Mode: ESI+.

spec = Spectrum(spectrum=1, z="1+", precursor=136.0759, mz=[57.0709, 67.0551, 71.0298, 79.0548, 80.0350, 81.0339, 81.0705, 82.0739, 91.0548, 93.0578, 93.0703, 94.0657, 95.0497, 95.0860, 108.0811, 109.0649, 109.1014, 136.0757], I=[2.0, 2.0, 9.1, 1.9, 5.8, 1.9, 31.2, 1.6, 5.8, 6.5, 1.5, 9.9, 12.2, 20.2, 7.3, 1.8, 1.7, 100.0], ann=["", "C5H7+ loss of C3H3NO", "", "C6H7+ loss of C2H3NO", "", "C5H5O+ loss of C3H5N", "C6H9+ loss of C2HNO", "", "C7H7+ loss of CH3NO", "C6H7N+•", "C7H9+ loss of HNCO", "C6H8N+ loss of C2H2O", "C6H7O+ loss of C2H3N", "", "C7H10N+ loss of CO", "C7H9O+ loss of HCN", "", "precursor"])
Interpretation: Composition C8H10NO+; not identified further. Eluted at 8.3 min.

spec = Spectrum(spectrum=2, z="1+", precursor=364.1391, mz=[57.0343, 71.0499, 85.0290, 90.9772, 129.0550, 149.0187, 158.0603, 158.9640, 172.0761, 185.0585, 188.0699, 200.0710, 210.0557, 214.0866, 242.0814, 259.1436, 261.1377, 263.0590], I=[8.4, 67.2, 100.0, 24.2, 20.6, 10.6, 43.0, 14.3, 14.4, 11.9, 10.2, 16.0, 8.5, 12.1, 8.9, 33.1, 22.4, 18.9], ann=["C3H5O+", "C4H7O+", "C4H5O2+", "", "C6H9O3+", "", "C10H8NO+", "", "C11H10NO+", "", "", "C12H10NO2+", "", "C13H12NO2+", "C14H12NO3+", "", "", "C16H9NO3+•"])
Interpretation: Ion C18H22NO7+, likely [M+H]+ of C18H21NO7; structure open. Eluted at 7.9 min.

spec = Spectrum(spectrum=3, z="1+", precursor=136.0758, mz=[57.0708, 67.0550, 69.0708, 71.0298, 79.0548, 80.0350, 81.0705, 82.0736, 91.0547, 93.0577, 93.0702, 94.0656, 95.0496, 95.0860, 106.0655, 108.0811, 109.1013, 136.0756], I=[2.1, 2.1, 1.7, 10.4, 2.1, 6.2, 33.1, 1.8, 5.8, 6.4, 1.4, 9.6, 12.6, 21.9, 1.8, 6.9, 1.4, 100.0], ann=["", "C5H7+ loss of C3H3NO", "C5H9+ loss of C3HNO", "", "C6H7+ loss of C2H3NO", "", "C6H9+ loss of C2HNO", "", "C7H7+ loss of CH3NO", "C6H7N+•", "C7H9+ loss of HNCO", "C6H8N+ loss of C2H2O", "C6H7O+ loss of C2H3N", "", "C7H8N+ loss of CH2O", "C7H10N+ loss of CO", "", "precursor"])
Interpretation: Composition C8H10NO+; not identified further. Eluted at 9.3 min.

spec = Spectrum(spectrum=4, z="1+", precursor=136.0759, mz=[57.0708, 67.0550, 69.0705, 71.0298, 79.0547, 80.0350, 81.0705, 82.0738, 83.0382, 91.0547, 93.0578, 94.0657, 95.0496, 95.0860, 100.0063, 108.0812, 109.1013, 136.0756], I=[2.2, 2.6, 1.7, 12.4, 1.6, 7.0, 30.9, 1.6, 1.6, 5.4, 6.2, 12.7, 13.1, 21.7, 1.9, 6.9, 2.0, 100.0], ann=["", "C5H7+ loss of C3H3NO", "C5H9+ loss of C3HNO", "", "C6H7+ loss of C2H3NO", "", "C6H9+ loss of C2HNO", "", "", "C7H7+ loss of CH3NO", "C6H7N+•", "C6H8N+ loss of C2H2O", "C6H7O+ loss of C2H3N", "", "", "C7H10N+ loss of CO", "", "precursor"])
Interpretation: Composition C8H10NO+; not identified further. Eluted at 9.6 min.

spec = Spectrum(spectrum=5, z="1+", precursor=136.0758, mz=[57.0707, 67.0550, 71.0298, 79.0548, 80.0351, 81.0338, 81.0705, 82.0737, 91.0548, 93.0578, 94.0657, 95.0496, 95.0860, 107.0857, 108.0812, 109.0654, 109.1017, 136.0757], I=[2.0, 1.9, 5.6, 1.6, 4.1, 1.4, 32.7, 1.4, 5.9, 6.1, 8.1, 12.1, 21.9, 1.8, 6.8, 1.8, 1.8, 100.0], ann=["", "C5H7+ loss of C3H3NO", "", "C6H7+ loss of C2H3NO", "", "C5H5O+ loss of C3H5N", "C6H9+ loss of C2HNO", "", "C7H7+ loss of CH3NO", "C6H7N+•", "C6H8N+ loss of C2H2O", "C6H7O+ loss of C2H3N", "", "", "C7H10N+ loss of CO", "C7H9O+ loss of HCN", "", "precursor"])
Interpretation: Composition C8H10NO+; not identified further. Eluted at 7.8 min.

spec = Spectrum(spectrum=6, z="1+", precursor=136.0759, mz=[57.0707, 67.0550, 69.0705, 71.0298, 72.0285, 80.0350, 81.0705, 91.0016, 91.0547, 93.0578, 94.0656, 95.0496, 95.0860, 96.0895, 100.0064, 107.0856, 108.0811, 136.0757], I=[2.6, 1.8, 1.9, 11.0, 1.9, 6.3, 33.2, 2.2, 5.2, 7.1, 10.9, 12.4, 23.1, 1.7, 2.1, 1.9, 7.2, 100.0], ann=["", "C5H7+ loss of C3H3NO", "C5H9+ loss of C3HNO", "", "", "", "C6H9+ loss of C2HNO", "", "C7H7+ loss of CH3NO", "C6H7N+•", "C6H8N+ loss of C2H2O", "C6H7O+ loss of C2H3N", "", "", "", "", "C7H10N+ loss of CO", "precursor"])
Interpretation: Composition C8H10NO+; not identified further. Eluted at 10.0 min.

spec = Spectrum(spectrum=7, z="1+", precursor=383.3310, mz=[57.0705, 81.0705, 90.9770, 93.0706, 95.0859, 107.0494, 109.1008, 133.1010, 135.1169, 147.1171, 157.1012, 163.1473, 247.2416, 247.9733, 268.9263, 286.9354, 365.3212, 383.3303], I=[2.2, 14.6, 4.5, 1.7, 3.6, 4.1, 2.0, 1.8, 1.9, 2.0, 3.5, 1.5, 2.1, 1.5, 3.4, 2.7, 2.3, 100.0], ann=["C4H9+", "C6H9+", "", "C7H9+", "C7H11+", "C7H7O+", "C8H13+", "C10H13+", "C10H15+", "C11H15+", "C12H13+", "", "", "", "", "", "C27H41+ loss of H2O", "precursor"])
Interpretation: Composition C27H43O+; not identified further. Likely class: Steroids and steroid derivatives. Eluted at 8.2 min.
Structure candidates for C27H42O [M+H]+, most likely first: CC(C)CCCC(C)C1CCC2C3=CC=C4CC(=O)CCC4(C)C3CCC21C 15% | 3,5-cholestadien-7-one, CC(C)CCCC(C)C1CCC2C3C(=O)C=C4C=CCCC4(C)C3CCC12C 14% | CC(C)CCCC(C)C1CCC2C3C(C=O)=C4C=CCCC4(C)C3CCC12C 4% | not listed 67%

spec = Spectrum(spectrum=8, z="1+", precursor=136.0759, mz=[57.0705, 67.0549, 69.0707, 71.0298, 80.0350, 81.0705, 82.0737, 91.0547, 93.0578, 93.0703, 94.0656, 95.0496, 95.0860, 96.0892, 106.0655, 108.0810, 109.1015, 136.0756], I=[1.6, 1.8, 2.1, 8.7, 5.2, 29.7, 1.5, 6.1, 7.0, 1.6, 9.7, 12.6, 20.5, 1.6, 1.6, 7.2, 1.6, 100.0], ann=["", "C5H7+ loss of C3H3NO", "C5H9+ loss of C3HNO", "", "", "C6H9+ loss of C2HNO", "", "C7H7+ loss of CH3NO", "C6H7N+•", "C7H9+ loss of HNCO", "C6H8N+ loss of C2H2O", "C6H7O+ loss of C2H3N", "", "", "C7H8N+ loss of CH2O", "C7H10N+ loss of CO", "", "precursor"])
Interpretation: Composition C8H10NO+; not identified further. Eluted at 8.5 min.

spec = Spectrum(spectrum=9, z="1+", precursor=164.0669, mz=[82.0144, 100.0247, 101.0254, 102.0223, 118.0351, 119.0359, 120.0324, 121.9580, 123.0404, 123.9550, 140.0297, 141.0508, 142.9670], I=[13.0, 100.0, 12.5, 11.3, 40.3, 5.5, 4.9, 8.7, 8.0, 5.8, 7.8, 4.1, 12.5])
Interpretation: Not annotated. Eluted at 7.9 min.

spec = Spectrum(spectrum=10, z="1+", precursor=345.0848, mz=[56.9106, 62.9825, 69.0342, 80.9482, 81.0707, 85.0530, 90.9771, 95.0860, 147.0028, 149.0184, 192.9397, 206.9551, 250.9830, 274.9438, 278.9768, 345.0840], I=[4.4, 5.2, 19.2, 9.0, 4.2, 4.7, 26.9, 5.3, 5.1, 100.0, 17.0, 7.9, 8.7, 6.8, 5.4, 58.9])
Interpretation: No confident match or formula. Eluted at 9.6 min.

spec = Spectrum(spectrum=11, z="1+", precursor=136.0759, mz=[57.0708, 67.0551, 69.0705, 71.0297, 80.0351, 81.0705, 91.0547, 93.0578, 93.0703, 94.0656, 95.0496, 95.0860, 106.0654, 107.0859, 108.0811, 109.0652, 109.1013, 136.0757], I=[2.4, 2.2, 1.7, 7.1, 3.2, 35.6, 6.4, 6.5, 2.0, 8.2, 12.6, 22.7, 1.5, 1.8, 7.0, 1.8, 1.9, 100.0], ann=["", "C5H7+ loss of C3H3NO", "C5H9+ loss of C3HNO", "", "", "C6H9+ loss of C2HNO", "C7H7+ loss of CH3NO", "C6H7N+•", "C7H9+ loss of HNCO", "C6H8N+ loss of C2H2O", "C6H7O+ loss of C2H3N", "", "C7H8N+ loss of CH2O", "", "C7H10N+ loss of CO", "C7H9O+ loss of HCN", "", "precursor"])
Interpretation: Composition C8H10NO+; not identified further. Eluted at 7.9 min.

spec = Spectrum(spectrum=12, z="1+", precursor=203.2231, mz=[84.0814, 112.1123, 113.1156, 121.9580, 129.1387, 130.1424, 203.2230], I=[4.2, 63.5, 5.1, 4.9, 100.0, 7.3, 10.4], ann=["C5H10N+", "", "", "", "C7H17N2+ (piece *CCCCNCCCN)", "", "precursor"])
Interpretation: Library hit: Spermine; C10H26N4; [M+H]+; NCCCNCCCCNCCCN. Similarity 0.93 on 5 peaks. Eluted at 7.7 min.

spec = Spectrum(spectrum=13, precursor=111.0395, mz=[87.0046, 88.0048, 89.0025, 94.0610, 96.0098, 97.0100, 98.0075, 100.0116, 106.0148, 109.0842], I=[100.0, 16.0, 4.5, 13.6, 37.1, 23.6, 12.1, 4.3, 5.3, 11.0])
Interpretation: No confident match or formula. Eluted at 8.0 min.

spec = Spectrum(spectrum=14, z="1+", precursor=136.0759, mz=[57.0708, 69.0707, 71.0297, 79.0548, 80.0350, 81.0705, 82.0738, 91.0547, 93.0577, 94.0656, 95.0496, 95.0860, 100.0062, 106.0654, 107.0856, 108.0811, 109.0652, 136.0756], I=[2.4, 1.9, 8.3, 2.3, 4.9, 33.8, 1.9, 4.8, 6.5, 10.0, 12.5, 23.3, 1.7, 1.9, 1.9, 9.0, 1.7, 100.0], ann=["", "C5H9+ loss of C3HNO", "", "C6H7+ loss of C2H3NO", "", "C6H9+ loss of C2HNO", "", "C7H7+ loss of CH3NO", "C6H7N+•", "C6H8N+ loss of C2H2O", "C6H7O+ loss of C2H3N", "", "", "C7H8N+ loss of CH2O", "", "C7H10N+ loss of CO", "C7H9O+ loss of HCN", "precursor"])
Interpretation: Composition C8H10NO+; not identified further. Eluted at 9.1 min.

spec = Spectrum(spectrum=15, z="1+", precursor=136.0759, mz=[57.0707, 67.0550, 69.0706, 71.0298, 80.0350, 81.0704, 82.0740, 91.0547, 93.0578, 93.0702, 94.0656, 95.0496, 95.0860, 107.0857, 108.0811, 109.0650, 109.1015, 136.0756], I=[2.2, 2.0, 2.2, 6.9, 3.6, 33.2, 1.8, 5.4, 6.3, 1.5, 8.9, 11.9, 23.0, 1.6, 6.8, 1.6, 1.5, 100.0], ann=["", "C5H7+ loss of C3H3NO", "C5H9+ loss of C3HNO", "", "", "C6H9+ loss of C2HNO", "", "C7H7+ loss of CH3NO", "C6H7N+•", "C7H9+ loss of HNCO", "C6H8N+ loss of C2H2O", "C6H7O+ loss of C2H3N", "", "", "C7H10N+ loss of CO", "C7H9O+ loss of HCN", "", "precursor"])
Interpretation: Composition C8H10NO+; not identified further. Eluted at 8.7 min.

spec = Spectrum(spectrum=16, z="1+", precursor=383.3310, mz=[81.0705, 90.9772, 95.0859, 107.0497, 107.0857, 109.1016, 121.1011, 145.1011, 147.1168, 149.1326, 157.1014, 159.1164, 185.1321, 247.2422, 335.8663, 362.4375, 365.3195, 383.3305], I=[13.4, 4.4, 4.2, 2.7, 2.8, 1.5, 1.7, 1.5, 2.4, 1.8, 4.3, 1.7, 1.5, 2.6, 2.0, 1.5, 2.5, 100.0], ann=["C6H9+", "", "C7H11+", "C7H7O+", "C8H11+", "C8H13+", "C9H13+", "C11H13+", "C11H15+", "C11H17+", "C12H13+", "C12H15+", "C14H17+", "C18H31+", "", "", "", "precursor"])
Interpretation: Composition C27H43O+; not identified further. Eluted at 9.1 min.
Structure candidates, most likely first: 3,5-cholestadien-7-one, CC(C)CCCC(C)C1CCC2C3C(=O)C=C4C=CCCC4(C)C3CCC12C as [M+H]+ 31% | CC(C)CCCC(C)C1CCC2C3=CC=C4CC(=O)CCC4(C)C3CCC21C as [M+H]+ 28% | alfacalcidol, C=C1C(=CC=C2CCCC3(C)C2CCC3C(C)CCCC(C)C)CC(O)CC1O as [M+H-H2O]+ 4% | not listed 37%

spec = Spectrum(spectrum=17, z="1+", precursor=383.3310, mz=[67.0549, 81.0705, 90.9770, 95.0859, 107.0494, 107.0856, 109.1014, 133.1015, 135.1168, 145.1008, 149.1327, 157.1012, 163.1483, 247.2414, 250.1119, 286.9371, 365.3206, 383.3304], I=[1.8, 17.8, 4.3, 5.6, 4.0, 1.8, 3.2, 2.4, 3.7, 1.8, 1.9, 3.3, 1.8, 1.9, 4.7, 2.5, 4.1, 100.0], ann=["C5H7+", "C6H9+", "", "C7H11+", "C7H7O+", "C8H11+", "C8H13+", "C10H13+", "C10H15+", "C11H13+", "C11H17+", "C12H13+", "C12H19+", "", "", "", "C27H41+ loss of H2O", "precursor"])
Interpretation: Composition C27H43O+; not identified further. Eluted at 8.7 min.

spec = Spectrum(spectrum=18, z="1+", precursor=136.0759, mz=[57.0708, 67.0551, 69.0706, 71.0298, 79.0549, 80.0350, 81.0705, 82.0737, 91.0547, 93.0579, 94.0657, 95.0496, 95.0860, 107.0858, 108.0812, 109.0651, 109.1015, 136.0757], I=[2.1, 1.9, 2.5, 8.6, 2.1, 6.2, 32.5, 1.7, 6.6, 5.9, 8.6, 11.2, 23.3, 2.1, 8.4, 1.8, 1.9, 100.0], ann=["", "C5H7+ loss of C3H3NO", "C5H9+ loss of C3HNO", "", "C6H7+ loss of C2H3NO", "", "C6H9+ loss of C2HNO", "", "C7H7+ loss of CH3NO", "C6H7N+•", "C6H8N+ loss of C2H2O", "C6H7O+ loss of C2H3N", "", "", "C7H10N+ loss of CO", "C7H9O+ loss of HCN", "", "precursor"])
Interpretation: Composition C8H10NO+; not identified further. Eluted at 8.1 min.

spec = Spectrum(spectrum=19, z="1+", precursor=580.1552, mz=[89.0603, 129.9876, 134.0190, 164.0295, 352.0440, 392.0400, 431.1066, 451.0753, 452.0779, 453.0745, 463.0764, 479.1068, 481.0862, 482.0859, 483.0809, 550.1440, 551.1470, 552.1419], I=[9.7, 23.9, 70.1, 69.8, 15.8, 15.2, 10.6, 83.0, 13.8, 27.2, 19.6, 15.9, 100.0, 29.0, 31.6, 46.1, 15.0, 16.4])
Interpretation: No confident match or formula. Eluted at 7.7 min.

spec = Spectrum(spectrum=20, z="1+", precursor=203.2231, mz=[72.0815, 84.0813, 112.1123, 113.1156, 121.9579, 129.1387, 130.1423, 203.2229], I=[4.0, 5.4, 70.3, 4.5, 15.6, 100.0, 8.5, 9.8], ann=["C4H10N+", "C5H10N+", "", "", "", "C7H17N2+ (piece *CCCCNCCCN)", "", "precursor"])
Interpretation: Level 2: Spermine | C10H26N4 | [M+H]+ | NCCCNCCCCNCCCN. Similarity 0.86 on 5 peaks. Eluted at 9.5 min.

spec = Spectrum(spectrum=21, z="1+", precursor=383.3310, mz=[81.0705, 82.0737, 83.0861, 90.9770, 95.0860, 107.0494, 107.0863, 109.1013, 111.1172, 146.0925, 157.1013, 159.1170, 175.1119, 268.9258, 286.9375, 341.1721, 365.3196, 383.3307], I=[17.7, 2.1, 2.5, 4.5, 4.9, 2.7, 2.2, 3.7, 2.0, 2.1, 3.3, 2.1, 2.1, 2.9, 3.1, 2.5, 2.9, 100.0], ann=["C6H9+", "", "C6H11+", "", "C7H11+", "C7H7O+", "C8H11+", "C8H13+", "C8H15+", "", "C12H13+", "C12H15+", "C12H15O+", "", "", "", "", "precursor"])
Interpretation: Composition C27H43O+; not identified further. Likely class: Steroids and steroid derivatives. Eluted at 9.9 min.
Structure candidates for C27H42O [M+H]+, most likely first: 3,5-cholestadien-7-one, CC(C)CCCC(C)C1CCC2C3C(=O)C=C4C=CCCC4(C)C3CCC12C 26% | CC(C)CCCC(C)C1CCC2C3=CC=C4CC(=O)CCC4(C)C3CCC21C 23% | CC(C)CCCC(C)C1CCC2C3C(C=O)=C4C=CCCC4(C)C3CCC12C 4% | not listed 47%

spec = Spectrum(spectrum=22, z="1+", precursor=203.2231, mz=[72.0814, 84.0814, 87.0445, 112.1123, 121.9579, 129.1386, 130.1422, 203.2230], I=[4.7, 6.3, 4.4, 66.1, 14.1, 100.0, 7.8, 9.5], ann=["C4H10N+", "C5H10N+", "", "", "", "C7H17N2+ (piece *CCCCNCCCN)", "", "precursor"])
Interpretation: [M+H]+, C10H26N4, NCCCNCCCCNCCCN, Spermine [level 2]. Compound class: Organic nitrogen compounds / Organonitrogen compounds. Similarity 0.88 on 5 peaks. Eluted at 9.3 min.

spec = Spectrum(spectrum=23, z="1+", precursor=136.0759, mz=[57.0706, 67.0549, 69.0707, 71.0298, 79.0548, 80.0350, 81.0705, 91.0547, 93.0578, 93.0703, 94.0657, 95.0497, 95.0860, 96.0895, 106.0655, 108.0812, 109.1015, 136.0757], I=[1.6, 2.3, 1.9, 8.6, 1.8, 6.3, 32.3, 6.6, 6.0, 1.7, 8.9, 10.4, 22.5, 1.7, 1.6, 6.5, 2.2, 100.0], ann=["", "C5H7+ loss of C3H3NO", "C5H9+ loss of C3HNO", "", "C6H7+ loss of C2H3NO", "", "C6H9+ loss of C2HNO", "C7H7+ loss of CH3NO", "C6H7N+•", "C7H9+ loss of HNCO", "C6H8N+ loss of C2H2O", "C6H7O+ loss of C2H3N", "", "", "C7H8N+ loss of CH2O", "C7H10N+ loss of CO", "", "precursor"])
Interpretation: Composition C8H10NO+; not identified further. Eluted at 8.9 min.

spec = Spectrum(spectrum=24, z="1+", precursor=203.2231, mz=[72.0815, 84.0813, 112.1123, 113.1158, 121.9580, 129.1387, 130.1422, 203.2229], I=[5.5, 6.5, 65.3, 5.0, 15.8, 100.0, 8.3, 10.2], ann=["C4H10N+", "C5H10N+", "", "", "", "C7H17N2+ (piece *CCCCNCCCN)", "", "precursor"])
Interpretation: [M+H]+, C10H26N4, NCCCNCCCCNCCCN, Spermine [level 2]. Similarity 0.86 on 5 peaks. Eluted at 9.7 min.

spec = Spectrum(spectrum=25, z="1+", precursor=136.0759, mz=[57.0708, 67.0550, 69.0705, 71.0298, 72.0285, 80.0350, 81.0338, 81.0705, 83.0386, 91.0012, 91.0547, 93.0579, 93.0703, 94.0657, 95.0496, 95.0860, 108.0812, 136.0757], I=[2.1, 2.2, 1.9, 12.1, 2.2, 6.7, 1.8, 30.0, 2.2, 1.7, 5.6, 6.1, 1.9, 13.4, 12.3, 23.4, 7.1, 100.0], ann=["", "C5H7+ loss of C3H3NO", "C5H9+ loss of C3HNO", "", "", "", "C5H5O+ loss of C3H5N", "C6H9+ loss of C2HNO", "", "", "C7H7+ loss of CH3NO", "C6H7N+•", "C7H9+ loss of HNCO", "C6H8N+ loss of C2H2O", "C6H7O+ loss of C2H3N", "", "C7H10N+ loss of CO", "precursor"])
Interpretation: Composition C8H10NO+; not identified further. Eluted at 9.8 min.

spec = Spectrum(spectrum=26, z="1+", precursor=136.0758, mz=[57.0706, 67.0548, 71.0298, 79.0548, 80.0350, 81.0705, 82.0740, 91.0013, 91.0547, 93.0578, 94.0656, 95.0496, 95.0860, 100.0061, 107.0858, 108.0812, 109.0653, 136.0756], I=[1.6, 1.6, 10.2, 1.9, 6.5, 30.3, 1.8, 1.7, 5.9, 7.1, 10.8, 12.0, 21.5, 2.2, 1.7, 6.2, 2.0, 100.0], ann=["", "C5H7+ loss of C3H3NO", "", "C6H7+ loss of C2H3NO", "", "C6H9+ loss of C2HNO", "", "", "C7H7+ loss of CH3NO", "C6H7N+•", "C6H8N+ loss of C2H2O", "C6H7O+ loss of C2H3N", "", "", "", "C7H10N+ loss of CO", "C7H9O+ loss of HCN", "precursor"])
Interpretation: Composition C8H10NO+; not identified further. Eluted at 9.4 min.

spec = Spectrum(spectrum=27, z="1+", precursor=203.2231, mz=[58.0660, 72.0814, 84.0815, 112.1123, 113.1156, 121.9581, 129.1387, 130.1424, 203.2229], I=[4.9, 5.1, 6.5, 64.7, 4.9, 11.5, 100.0, 7.5, 10.0], ann=["C3H8N+", "C4H10N+", "C5H10N+", "", "", "", "C7H17N2+ (piece *CCCCNCCCN)", "", "precursor"])
Interpretation: Spermine, C10H26N4, [M+H]+, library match (level 2). SMILES NCCCNCCCCNCCCN. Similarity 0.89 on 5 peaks. Eluted at 9.1 min.

spec = Spectrum(spectrum=28, z="1+", precursor=203.2233, mz=[84.0814, 112.1124, 113.1156, 121.9580, 129.1387, 130.1423, 203.2230], I=[4.9, 63.0, 5.2, 6.4, 100.0, 8.8, 11.3], ann=["C5H10N+", "", "", "", "C7H17N2+ (piece *CCCCNCCCN)", "", "precursor"])
Interpretation: [M+H]+, C10H26N4, NCCCNCCCCNCCCN, Spermine [level 2]. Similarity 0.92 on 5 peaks. Eluted at 8.1 min.

spec = Spectrum(spectrum=29, z="1+", precursor=449.1593, mz=[58.0660, 70.0658, 92.1269, 140.1432, 142.0502, 142.0859, 169.0974, 208.0155, 263.0582, 265.0550, 279.0535, 308.0799, 350.0897, 351.0915, 360.4197, 380.1010, 381.1041, 382.0981], I=[7.7, 27.4, 6.5, 6.9, 7.7, 7.6, 8.4, 38.2, 28.5, 8.4, 13.4, 15.4, 11.7, 7.4, 6.1, 100.0, 20.8, 35.6], ann=["C3H8N+", "C4H8N+", "", "C9H18N+", "C6H8NO3+", "C7H12NO2+", "C8H13N2O2+", "", "C13H12ClN2O2+", "", "C13H12ClN2O3+", "C14H15ClN3O3+", "", "", "", "C17H19ClN3O5+ loss of C4H7N", "", ""])
Interpretation: Ion C21H26ClN4O5+, likely [M+H]+ of C21H25ClN4O5; structure open. Eluted at 8.7 min.
Structure candidates for C21H25ClN4O5 [M+H]+, most likely first: COC(=O)C(NC(=O)C1(C)COC(c2cn(C)c3cc(Cl)cc(O)c23)=N1)C1CCCN1 (in silico) 16% | not listed 84%

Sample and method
Sample origin: Streptomyces nojiriensis
Acquired on: Q Exactive HF
Study design: Test upload of LC-MS data from Streptomyces nojiriensis, strain JCM3382, with three runs that appear to be replicates.
Strain: JCM3382
Dataset: Test upload 20210730 test Data set
Accession: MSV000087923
